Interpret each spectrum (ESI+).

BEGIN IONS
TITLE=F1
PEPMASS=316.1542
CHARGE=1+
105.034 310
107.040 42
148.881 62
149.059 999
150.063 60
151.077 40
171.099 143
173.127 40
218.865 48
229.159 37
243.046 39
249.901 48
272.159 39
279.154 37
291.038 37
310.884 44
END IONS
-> Ion formula C18H22NO4+; adduct and structure open. Confidence 0.98. tR 1.7 min.
Fragment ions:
- 171.099 C9H15O3+
- 149.059 C9H9O2+
- 105.034 C7H5O+

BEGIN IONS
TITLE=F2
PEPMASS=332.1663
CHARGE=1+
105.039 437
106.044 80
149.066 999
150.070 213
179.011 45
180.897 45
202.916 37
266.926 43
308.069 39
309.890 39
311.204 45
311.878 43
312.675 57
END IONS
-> Ion formula C16H27ClNO4+; adduct and structure open. Confidence 0.94. tR 10.0 min.

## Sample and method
Organism or sample type: Homo sapiens
Instrument: maXis
Sample: material: skin swab
Title: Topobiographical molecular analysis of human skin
